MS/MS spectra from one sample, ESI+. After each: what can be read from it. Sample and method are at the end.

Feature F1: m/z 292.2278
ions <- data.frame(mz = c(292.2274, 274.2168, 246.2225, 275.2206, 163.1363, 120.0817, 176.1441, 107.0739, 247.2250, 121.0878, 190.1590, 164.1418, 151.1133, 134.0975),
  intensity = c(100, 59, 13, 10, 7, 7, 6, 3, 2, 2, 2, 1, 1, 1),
  assignment = c("C18H30NO2+ precursor", "C18H28NO+ (H2O lost)", "C17H28N+ (CH2O2 lost)", NA, NA, "C8H10N+", "C12H18N+", NA, NA, NA, NA, NA, NA, NA))
ID: Likely formula C18H29NO2 ([M+H]+, ion C18H30NO2+). Estimated probability 0.99. Observed at 4.4 min.

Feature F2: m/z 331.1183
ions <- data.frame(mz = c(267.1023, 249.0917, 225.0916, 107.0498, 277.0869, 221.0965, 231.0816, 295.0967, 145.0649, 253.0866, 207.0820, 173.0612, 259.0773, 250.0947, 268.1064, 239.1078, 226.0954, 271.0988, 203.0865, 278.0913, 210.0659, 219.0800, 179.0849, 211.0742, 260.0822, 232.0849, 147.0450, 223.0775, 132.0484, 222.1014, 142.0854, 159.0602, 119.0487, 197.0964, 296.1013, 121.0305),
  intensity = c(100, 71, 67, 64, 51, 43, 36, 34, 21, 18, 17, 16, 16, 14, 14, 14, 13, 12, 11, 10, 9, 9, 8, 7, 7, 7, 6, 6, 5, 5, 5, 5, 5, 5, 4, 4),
  assignment = c("C17H15O3+ (CH2O2 + H2O lost)", "C17H13O2+ (CH6O4 lost)", "C15H13O2+", "C7H7O+", "C18H13O3+ (3 H2O lost)", "C16H13O+", "C17H11O+", "C18H15O4+ (2 H2O lost)", "C10H9O+", "C16H13O3+ (C2H6O3 lost)", "C15H11O+", "C11H9O2+", "C18H11O2+ (H8O4 lost)", NA, NA, "C16H15O2+ (C2H4O4 lost)", NA, "C16H15O4+ (C2H4O2 lost)", "C16H11+", NA, NA, "C16H11O+", "C14H11+", "C14H11O2+", NA, NA, "C9H7O2+", "C15H11O2+", NA, NA, NA, NA, "C8H7O+", "C14H13O+", NA, NA))
ID: Likely formula C18H18O6 ([M+H]+, ion C18H19O6+). Estimated probability 0.98. Observed at 3.8 min.

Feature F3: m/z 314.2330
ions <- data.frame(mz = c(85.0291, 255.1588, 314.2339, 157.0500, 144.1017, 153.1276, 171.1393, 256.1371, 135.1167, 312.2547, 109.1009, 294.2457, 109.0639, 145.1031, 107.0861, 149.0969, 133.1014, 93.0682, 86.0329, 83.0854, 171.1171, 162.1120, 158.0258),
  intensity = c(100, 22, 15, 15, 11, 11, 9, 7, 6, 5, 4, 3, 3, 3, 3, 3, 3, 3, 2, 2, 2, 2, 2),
  assignment = c("C4H5O2+", "C14H23O4+ (C3H9N lost)", "C17H32NO4+ precursor", "C7H9O4+", "C7H14NO2+", "C10H17O+", "C10H19O2+", NA, "C10H15+", NA, "C8H13+", NA, NA, NA, NA, NA, NA, NA, NA, NA, NA, NA, NA))
ID: Level 3: CAR 10:1 | C17H31NO4 | [M+H]+. The chain is known only by its carbons and double bonds. Observed at 4.6 min.

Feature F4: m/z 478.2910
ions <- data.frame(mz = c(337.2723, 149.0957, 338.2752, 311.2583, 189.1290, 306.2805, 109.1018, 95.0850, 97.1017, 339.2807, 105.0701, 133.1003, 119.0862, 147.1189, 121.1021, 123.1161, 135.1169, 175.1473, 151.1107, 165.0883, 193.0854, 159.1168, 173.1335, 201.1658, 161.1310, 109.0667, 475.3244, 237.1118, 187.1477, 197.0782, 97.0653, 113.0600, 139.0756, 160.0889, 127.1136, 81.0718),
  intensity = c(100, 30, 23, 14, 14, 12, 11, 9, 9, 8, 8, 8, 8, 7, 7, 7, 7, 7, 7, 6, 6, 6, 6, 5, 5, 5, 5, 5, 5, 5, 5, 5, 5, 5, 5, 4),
  assignment = c("C21H37O3+", "C10H13O+", NA, "C19H35O3+", "C13H17O+", "C20H36NO+", "C8H13+", "C7H11+", "C7H13+", NA, "C8H9+", "C10H13+", "C9H11+", NA, "C9H13+", "C9H15+", "C10H15+", "C13H19+", "C10H15O+", NA, "C11H13O3+", "C12H15+", "C13H17+", "C15H21+", "C12H17+", NA, NA, "C13H17O4+", "C14H19+", NA, "C6H9O+", "C6H9O2+", "C8H11O2+", NA, "C8H15O+", "C6H9+"))
ID: LPE 18:2, C23H44NO7P, [M+H]+; lysophosphatidylethanolamine by its class-specific fragments. Double-bond position and branching are not determined. Observed at 6.2 min.

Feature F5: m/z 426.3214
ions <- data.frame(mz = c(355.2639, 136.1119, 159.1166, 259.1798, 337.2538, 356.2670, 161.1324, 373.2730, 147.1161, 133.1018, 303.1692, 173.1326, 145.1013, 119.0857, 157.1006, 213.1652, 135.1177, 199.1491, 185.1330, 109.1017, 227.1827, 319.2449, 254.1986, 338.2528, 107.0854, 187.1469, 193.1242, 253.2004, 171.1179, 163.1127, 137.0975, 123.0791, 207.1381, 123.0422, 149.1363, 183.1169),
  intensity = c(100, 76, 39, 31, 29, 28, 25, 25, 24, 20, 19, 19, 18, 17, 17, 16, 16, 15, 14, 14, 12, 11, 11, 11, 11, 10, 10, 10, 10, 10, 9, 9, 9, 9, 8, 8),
  assignment = c("C24H35O2+ (H9NO3 lost)", NA, "C12H15+", NA, "C24H33O+ (H11NO4 lost)", NA, "C12H17+", "C24H37O3+ (2 H2O + NH3 lost)", "C11H15+", "C10H13+", NA, "C13H17+", "C11H13+", "C9H11+", "C12H13+", "C16H21+", "C10H15+", "C15H19+", "C14H17+", "C8H13+", NA, "C17H35O5+", NA, NA, "C8H11+", "C14H19+", "C12H17O2+", NA, "C13H15+", "C11H15O+", "C9H13O+", "C8H11O+", "C13H19O2+", "C7H7O2+", NA, "C14H15+"))
ID: Ion formula C24H44NO5+; adduct and structure open. Estimated probability 1.00. Observed at 5.0 min.

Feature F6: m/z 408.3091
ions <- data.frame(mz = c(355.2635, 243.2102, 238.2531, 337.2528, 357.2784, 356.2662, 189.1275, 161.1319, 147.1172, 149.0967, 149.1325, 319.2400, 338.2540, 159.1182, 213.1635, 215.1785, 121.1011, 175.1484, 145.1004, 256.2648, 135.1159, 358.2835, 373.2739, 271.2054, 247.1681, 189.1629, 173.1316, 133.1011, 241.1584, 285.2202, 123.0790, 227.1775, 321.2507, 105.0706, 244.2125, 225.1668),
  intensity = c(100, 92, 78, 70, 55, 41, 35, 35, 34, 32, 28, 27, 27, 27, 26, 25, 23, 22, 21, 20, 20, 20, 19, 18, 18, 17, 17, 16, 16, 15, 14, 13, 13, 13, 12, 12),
  assignment = c("C24H35O2+ (2 H2O + NH3 lost)", "C18H27+", "C16H32N+", "C24H33O+ (H9NO3 lost)", NA, NA, "C13H17O+", "C12H17+", "C11H15+", "C10H13O+", "C11H17+", "C24H31+ (H11NO4 lost)", NA, "C12H15+", "C16H21+", "C16H23+", "C9H13+", "C13H19+", "C11H13+", "C16H34NO+", "C10H15+", NA, "C24H37O3+ (H2O + NH3 lost)", NA, "C16H23O2+", "C14H21+", "C13H17+", "C10H13+", NA, NA, "C8H11O+", NA, NA, "C8H9+", NA, NA))
ID: Ion formula C24H42NO4+; adduct and structure open. Estimated probability 1.00. Observed at 6.1 min.

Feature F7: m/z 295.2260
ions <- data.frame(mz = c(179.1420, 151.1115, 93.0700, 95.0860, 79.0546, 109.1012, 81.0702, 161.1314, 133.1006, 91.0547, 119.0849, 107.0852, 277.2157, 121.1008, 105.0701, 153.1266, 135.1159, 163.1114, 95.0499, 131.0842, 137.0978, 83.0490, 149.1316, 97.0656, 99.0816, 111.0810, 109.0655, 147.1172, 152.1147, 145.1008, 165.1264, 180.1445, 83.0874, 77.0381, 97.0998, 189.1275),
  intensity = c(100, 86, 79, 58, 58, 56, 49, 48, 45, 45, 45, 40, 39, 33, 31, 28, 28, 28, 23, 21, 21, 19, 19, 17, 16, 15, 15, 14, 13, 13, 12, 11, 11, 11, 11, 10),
  assignment = c("C12H19O+", "C10H15O+", "C7H9+", "C7H11+", "C6H7+", "C8H13+", "C6H9+", "C12H17+", "C10H13+", "C7H7+", "C9H11+", "C8H11+", "C18H29O2+ (H2O lost)", "C9H13+", "C8H9+", "C10H17O+", "C10H15+", "C11H15O+", "C6H7O+", "C10H11+", "C9H13O+", "C5H7O+", "C11H17+", "C6H9O+", "C6H11O+", "C7H11O+", "C7H9O+", "C11H15+", NA, "C11H13+", "C11H17O+", NA, "C6H11+", "C6H5+", "C7H13+", NA))
ID: Likely formula C18H30O3 ([M+H]+, ion C18H31O3+). Estimated probability 0.92. Observed at 6.7 min.

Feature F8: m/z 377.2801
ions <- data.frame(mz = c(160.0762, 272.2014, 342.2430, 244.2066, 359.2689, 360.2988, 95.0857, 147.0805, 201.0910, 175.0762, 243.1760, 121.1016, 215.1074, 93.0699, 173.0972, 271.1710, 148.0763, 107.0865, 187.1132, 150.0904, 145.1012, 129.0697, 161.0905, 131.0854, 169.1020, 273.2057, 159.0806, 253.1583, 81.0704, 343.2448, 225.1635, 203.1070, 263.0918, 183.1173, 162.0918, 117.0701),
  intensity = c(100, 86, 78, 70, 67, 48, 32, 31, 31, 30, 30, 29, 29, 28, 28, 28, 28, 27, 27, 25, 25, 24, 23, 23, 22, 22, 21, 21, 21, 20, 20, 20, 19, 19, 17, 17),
  assignment = c("C10H10NO+", "C18H26NO+", "C22H32NO2+ (H2O + NH3 lost)", "C17H26N+", "C22H35N2O2+ (H2O lost)", NA, "C7H11+", "C10H11O+", "C13H13O2+", "C11H11O2+", "C17H23O+", "C9H13+", NA, "C7H9+", "C12H13O+", NA, "C9H10NO+", "C8H11+", "C13H15O+", "C9H12NO+", "C11H13+", "C10H9+", "C6H13N2O3+", "C10H11+", "C13H13+", NA, "C11H11O+", NA, "C6H9+", NA, NA, "C13H15O2+", NA, "C14H15+", "C10H12NO+", "C9H9+"))
ID: Tentative composition C22H37N2O3+. Estimated probability 0.54. Observed at 4.7 min.

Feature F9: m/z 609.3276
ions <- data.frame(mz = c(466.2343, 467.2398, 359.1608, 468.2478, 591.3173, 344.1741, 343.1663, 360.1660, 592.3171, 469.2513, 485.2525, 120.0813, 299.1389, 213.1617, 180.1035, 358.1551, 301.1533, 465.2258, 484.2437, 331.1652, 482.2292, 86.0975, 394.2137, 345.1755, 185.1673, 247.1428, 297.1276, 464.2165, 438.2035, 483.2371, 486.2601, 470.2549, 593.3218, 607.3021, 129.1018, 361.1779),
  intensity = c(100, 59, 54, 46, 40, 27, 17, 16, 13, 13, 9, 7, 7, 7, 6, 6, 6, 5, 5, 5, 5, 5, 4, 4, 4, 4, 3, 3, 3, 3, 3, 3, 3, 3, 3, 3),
  assignment = c(NA, "C28H35O6+", NA, NA, "C33H43N4O6+ (H2O lost)", NA, NA, NA, NA, NA, "C28H37O7+", "C8H10N+", "C17H19N2O3+", NA, "C10H14NO2+", "C22H20N3O2+", NA, "C28H33O6+", NA, NA, NA, "C5H12N+", "C23H28N3O3+", NA, NA, NA, NA, NA, NA, NA, NA, NA, NA, NA, NA, NA))
ID: Likely formula C33H44N4O7 ([M+H]+, ion C33H45N4O7+). Estimated probability 0.98. Observed at 4.1 min.

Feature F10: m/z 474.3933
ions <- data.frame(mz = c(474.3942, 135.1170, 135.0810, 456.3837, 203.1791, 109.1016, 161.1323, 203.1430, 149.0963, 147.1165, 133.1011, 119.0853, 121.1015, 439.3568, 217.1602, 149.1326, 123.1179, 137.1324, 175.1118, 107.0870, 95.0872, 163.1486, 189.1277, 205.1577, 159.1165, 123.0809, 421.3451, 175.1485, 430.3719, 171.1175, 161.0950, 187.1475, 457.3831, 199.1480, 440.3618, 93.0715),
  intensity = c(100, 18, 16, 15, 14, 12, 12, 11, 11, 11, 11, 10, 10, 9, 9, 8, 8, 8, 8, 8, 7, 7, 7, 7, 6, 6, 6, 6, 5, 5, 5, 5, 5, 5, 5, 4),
  assignment = c("C30H52NO3+ precursor", "C10H15+", "C9H11O+", "C30H50NO2+ (H2O lost)", "C15H23+", "C8H13+", "C12H17+", "C14H19O+", "C10H13O+", "C11H15+", "C10H13+", "C9H11+", "C9H13+", "C30H47O2+ (H2O + NH3 lost)", "C15H21O+", "C11H17+", "C9H15+", "C10H17+", "C12H15O+", "C8H11+", "C7H11+", "C12H19+", "C13H17O+", "C14H21O+", "C12H15+", "C8H11O+", "C30H45O+ (2 H2O + NH3 lost)", "C13H19+", "C28H48NO2+ (C2H4O lost)", "C13H15+", "C11H13O+", "C14H19+", NA, "C15H19+", NA, "C7H9+"))
ID: Ion formula C30H52NO3+; adduct and structure open. Estimated probability 1.00. Observed at 5.2 min.

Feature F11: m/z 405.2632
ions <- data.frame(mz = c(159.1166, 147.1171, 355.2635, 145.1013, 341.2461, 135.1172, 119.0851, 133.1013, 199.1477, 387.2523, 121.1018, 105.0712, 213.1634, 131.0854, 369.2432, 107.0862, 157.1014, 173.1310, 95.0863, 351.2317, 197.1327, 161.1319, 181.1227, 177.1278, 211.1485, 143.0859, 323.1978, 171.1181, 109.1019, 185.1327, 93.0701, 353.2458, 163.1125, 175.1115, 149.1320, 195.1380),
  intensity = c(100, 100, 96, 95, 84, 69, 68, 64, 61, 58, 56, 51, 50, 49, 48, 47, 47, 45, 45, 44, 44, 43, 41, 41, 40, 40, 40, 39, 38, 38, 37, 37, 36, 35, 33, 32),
  assignment = c("C12H15+", "C11H15+", NA, "C11H13+", "C23H33O2+ (CH2O2 + H2O lost)", "C10H15+", "C9H11+", "C10H13+", "C15H19+", "C24H35O4+ (H2O lost)", "C9H13+", "C8H9+", "C16H21+", "C10H11+", "C24H33O3+ (2 H2O lost)", "C8H11+", "C12H13+", "C13H17+", "C7H11+", "C24H31O2+ (3 H2O lost)", "C15H17+", "C12H17+", NA, "C12H17O+", "C16H19+", "C11H11+", NA, "C13H15+", "C8H13+", "C14H17+", "C7H9+", NA, "C11H15O+", "C12H15O+", "C11H17+", "C12H19O2+"))
ID: Level 3: related to the [M+H]+ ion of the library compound, COC(=O)CCC(C)C1CCC2C3C(=O)C(O)C4CC(O)CCC4(C)C3CCC12C, with -CH4 (-16.0313 Da). So [M+H]+ of C24H36O5. The formula is firmer than the structure. Observed at 5.2 min.

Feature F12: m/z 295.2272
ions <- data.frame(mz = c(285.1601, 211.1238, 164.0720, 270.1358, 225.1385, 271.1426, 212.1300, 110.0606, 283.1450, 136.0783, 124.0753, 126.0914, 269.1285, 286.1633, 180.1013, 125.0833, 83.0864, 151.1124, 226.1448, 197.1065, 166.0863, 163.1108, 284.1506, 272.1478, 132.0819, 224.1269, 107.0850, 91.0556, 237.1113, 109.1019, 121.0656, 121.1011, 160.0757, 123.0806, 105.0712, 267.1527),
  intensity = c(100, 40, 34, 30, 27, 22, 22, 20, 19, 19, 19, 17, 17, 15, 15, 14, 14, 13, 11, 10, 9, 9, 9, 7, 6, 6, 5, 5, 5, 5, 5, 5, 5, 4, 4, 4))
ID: Unknown. Observed at 4.3 min.

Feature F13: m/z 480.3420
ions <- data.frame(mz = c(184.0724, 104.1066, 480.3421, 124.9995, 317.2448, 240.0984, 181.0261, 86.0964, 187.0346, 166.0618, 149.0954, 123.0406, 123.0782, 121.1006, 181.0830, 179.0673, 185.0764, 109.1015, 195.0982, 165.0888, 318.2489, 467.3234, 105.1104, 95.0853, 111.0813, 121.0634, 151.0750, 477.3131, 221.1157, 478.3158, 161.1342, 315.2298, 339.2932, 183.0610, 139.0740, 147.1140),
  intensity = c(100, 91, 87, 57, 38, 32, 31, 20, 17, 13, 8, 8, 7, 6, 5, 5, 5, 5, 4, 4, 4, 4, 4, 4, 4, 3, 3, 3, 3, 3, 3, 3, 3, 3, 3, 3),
  assignment = c("C5H15NO4P+", "C5H14NO+", "C24H51NO6P+ precursor", "C2H6O4P+", NA, "C8H19NO5P+", "C5H10O5P+", "C5H12N+", NA, "C5H13NO3P+", NA, NA, NA, NA, NA, NA, NA, NA, NA, NA, NA, NA, NA, "C7H11+", NA, NA, NA, NA, NA, NA, NA, NA, "C21H39O3+", NA, NA, NA))
ID: Level 3: C24H50NO6P | [M+H]+ | LPC O-16:1 or isomer. The chain is known only by its carbons and double bonds. Observed at 6.8 min.

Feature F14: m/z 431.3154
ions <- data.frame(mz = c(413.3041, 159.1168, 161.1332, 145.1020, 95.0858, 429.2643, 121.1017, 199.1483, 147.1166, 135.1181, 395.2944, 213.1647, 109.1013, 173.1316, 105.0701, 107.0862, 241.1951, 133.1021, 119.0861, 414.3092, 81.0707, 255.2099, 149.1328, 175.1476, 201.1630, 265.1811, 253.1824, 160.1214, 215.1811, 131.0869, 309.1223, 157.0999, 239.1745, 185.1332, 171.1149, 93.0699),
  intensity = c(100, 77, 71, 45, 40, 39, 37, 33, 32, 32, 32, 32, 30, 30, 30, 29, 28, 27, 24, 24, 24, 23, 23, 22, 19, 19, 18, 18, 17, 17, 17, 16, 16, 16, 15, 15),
  assignment = c("C27H41O3+ (H2O lost)", "C12H15+", "C12H17+", "C11H13+", "C7H11+", NA, "C9H13+", "C15H19+", "C11H15+", "C10H15+", "C27H39O2+ (2 H2O lost)", "C16H21+", "C8H13+", "C13H17+", "C8H9+", "C8H11+", "C18H25+", "C10H13+", "C9H11+", NA, "C6H9+", "C19H27+", "C11H17+", "C13H19+", "C15H21+", "C16H25O3+", "C15H25O3+", NA, "C16H23+", "C10H11+", NA, "C12H13+", NA, "C14H17+", "C13H15+", "C7H9+"))
ID: Ion formula C27H43O4+; adduct and structure open. Estimated probability 1.00. Observed at 5.0 min.

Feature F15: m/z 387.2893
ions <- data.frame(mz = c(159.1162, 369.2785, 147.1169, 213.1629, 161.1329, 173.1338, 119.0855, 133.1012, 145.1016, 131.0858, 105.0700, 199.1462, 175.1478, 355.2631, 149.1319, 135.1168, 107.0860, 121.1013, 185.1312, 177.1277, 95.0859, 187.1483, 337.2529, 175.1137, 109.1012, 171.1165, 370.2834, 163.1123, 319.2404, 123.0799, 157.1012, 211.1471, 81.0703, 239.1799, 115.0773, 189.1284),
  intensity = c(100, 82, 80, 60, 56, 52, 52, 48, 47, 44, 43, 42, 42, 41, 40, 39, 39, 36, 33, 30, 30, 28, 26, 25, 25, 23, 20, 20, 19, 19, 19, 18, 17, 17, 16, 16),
  assignment = c("C12H15+", "C25H37O2+ (H2O lost)", "C11H15+", "C16H21+", "C12H17+", "C13H17+", "C9H11+", "C10H13+", "C11H13+", "C10H11+", "C8H9+", "C15H19+", "C13H19+", "C24H35O2+ (CH4O lost)", "C11H17+", "C10H15+", "C8H11+", "C9H13+", "C14H17+", "C12H17O+", "C7H11+", "C14H19+", "C24H33O+ (CH6O2 lost)", "C12H15O+", "C8H13+", "C13H15+", NA, "C11H15O+", "C24H31+ (CH8O3 lost)", "C8H11O+", "C12H13+", "C16H19+", "C6H9+", "C18H23+", "C6H11O2+", "C13H17O+"))
ID: Ion formula C25H39O3+; adduct and structure open. Likely class: Steroids and steroid derivatives. Estimated probability 1.00. Observed at 5.6 min.

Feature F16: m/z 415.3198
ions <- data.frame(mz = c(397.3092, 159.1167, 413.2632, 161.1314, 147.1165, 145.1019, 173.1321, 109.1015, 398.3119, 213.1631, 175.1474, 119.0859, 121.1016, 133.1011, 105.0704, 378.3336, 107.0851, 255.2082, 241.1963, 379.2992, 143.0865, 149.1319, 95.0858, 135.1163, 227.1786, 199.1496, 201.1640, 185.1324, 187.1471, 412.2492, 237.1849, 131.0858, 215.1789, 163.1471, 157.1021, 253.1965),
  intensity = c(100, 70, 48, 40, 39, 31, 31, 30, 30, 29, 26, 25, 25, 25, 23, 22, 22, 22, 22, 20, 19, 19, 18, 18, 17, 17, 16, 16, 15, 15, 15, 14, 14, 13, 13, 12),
  assignment = c("C27H41O2+ (H2O lost)", "C12H15+", NA, "C12H17+", "C11H15+", "C11H13+", "C13H17+", "C8H13+", NA, "C16H21+", "C13H19+", "C9H11+", "C9H13+", "C10H13+", "C8H9+", NA, "C8H11+", "C19H27+", "C18H25+", "C27H39O+ (2 H2O lost)", "C11H11+", "C11H17+", "C7H11+", "C10H15+", "C17H23+", "C15H19+", "C15H21+", "C14H17+", "C14H19+", NA, "C15H25O2+", "C10H11+", "C16H23+", "C12H19+", "C12H13+", "C19H25+"))
ID: Ion formula C27H43O3+; adduct and structure open. Estimated probability 0.98. Observed at 5.8 min.
Ranked candidates for C27H46O5 [M+H-2H2O]+: 1beta,3alpha,7alpha-trihydroxy-5beta-cholestan-26-oic acid, CC(CCCC(C)C1CCC2C3C(O)CC4CC(O)CC(O)C4(C)C3CCC12C)C(=O)O (0.08) | CC(CCCC(C)C1CC(O)C2C3C(O)CC4CC(O)CCC4(C)C3CCC12C)C(=O)O (0.05) | none of these (0.87)

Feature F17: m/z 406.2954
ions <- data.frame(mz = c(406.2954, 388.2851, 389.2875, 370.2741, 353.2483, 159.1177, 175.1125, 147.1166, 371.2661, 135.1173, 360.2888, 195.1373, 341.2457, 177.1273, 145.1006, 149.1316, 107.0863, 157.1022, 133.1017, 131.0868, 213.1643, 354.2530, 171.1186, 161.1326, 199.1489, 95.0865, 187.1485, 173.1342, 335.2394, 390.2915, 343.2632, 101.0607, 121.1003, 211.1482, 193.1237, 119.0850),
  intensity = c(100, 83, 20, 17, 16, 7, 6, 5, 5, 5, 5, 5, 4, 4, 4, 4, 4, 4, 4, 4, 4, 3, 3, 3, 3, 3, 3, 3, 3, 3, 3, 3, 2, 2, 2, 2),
  assignment = c("C24H40NO4+ precursor", "C24H38NO3+ (H2O lost)", NA, "C24H36NO2+ (2 H2O lost)", "C24H33O2+ (2 H2O + NH3 lost)", "C12H15+", "C12H15O+", "C11H15+", NA, "C10H15+", "C23H38NO2+ (CH2O2 lost)", "C12H19O2+", "C23H33O2+ (CH7NO2 lost)", "C12H17O+", "C11H13+", "C11H17+", "C8H11+", "C12H13+", "C10H13+", "C10H11+", "C16H21+", NA, NA, NA, NA, NA, NA, NA, NA, NA, NA, NA, NA, NA, NA, NA))
ID: Likely formula C24H39NO4 ([M+H]+, ion C24H40NO4+). Estimated probability 0.78. Observed at 4.3 min.
Ranked candidates for C24H39NO4 [M+H]+: CC(CCC(=O)O)C1CCC2C3C(=NO)CC4CC(O)CCC4(C)C3CCC12C (0.13) | CC(CCC(=O)O)C1CCC2C3NC(=O)CC4CC(O)CCC4(C)C3CCC12C (0.10) | CC(CCC(=O)O)C1CCC2C3CCC4CC(O)CCC4(C)C3CC(=O)NC12C (0.06) | CC(CCC(=O)O)C1CCC2C3C(N)C(=O)C4CC(O)CCC4(C)C3CCC12C (in silico) (0.06) | CC(CCC(=O)O)C1CCC2C1(C)CCC1C3(C)CCC(O)CC3CC(=O)C12N (0.04) | none of these (0.61)

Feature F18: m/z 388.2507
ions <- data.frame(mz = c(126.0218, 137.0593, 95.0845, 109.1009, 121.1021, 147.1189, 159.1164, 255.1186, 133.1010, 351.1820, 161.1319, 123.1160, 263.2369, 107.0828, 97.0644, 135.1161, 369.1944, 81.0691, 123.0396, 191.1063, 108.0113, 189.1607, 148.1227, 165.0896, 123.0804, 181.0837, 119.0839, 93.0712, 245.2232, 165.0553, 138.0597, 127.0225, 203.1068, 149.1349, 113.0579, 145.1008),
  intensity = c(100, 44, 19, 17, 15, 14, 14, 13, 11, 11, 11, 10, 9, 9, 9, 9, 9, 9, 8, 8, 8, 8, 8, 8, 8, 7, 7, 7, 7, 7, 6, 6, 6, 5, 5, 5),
  assignment = c("C2H8NO3S+", NA, "C7H11+", "C8H13+", "C9H13+", "C8H19S+", NA, NA, "C10H13+", NA, "C12H17+", "C9H15+", "C18H31O+", NA, "C6H9O+", "C10H15+", NA, "C6H9+", NA, NA, "C2H6NO2S+", NA, NA, NA, "C8H11O+", NA, "C9H11+", "C7H9+", NA, NA, NA, NA, NA, NA, NA, NA))
ID: Tentative: FA 18:2 amide of taurine (C20H37NO4S, [M+H]+). The chain is known only by its carbons and double bonds. Observed at 6.5 min.

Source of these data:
Organism or sample type: Mus musculus
Mass spectrometer: maXis
Preparation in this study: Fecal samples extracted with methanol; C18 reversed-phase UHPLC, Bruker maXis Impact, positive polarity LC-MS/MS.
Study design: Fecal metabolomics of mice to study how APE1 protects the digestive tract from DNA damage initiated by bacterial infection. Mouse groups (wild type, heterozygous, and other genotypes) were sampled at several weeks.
Extract: methanol
Material: feces
Method: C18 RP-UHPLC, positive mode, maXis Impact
Project: SEED Mouse Fecal
Accession: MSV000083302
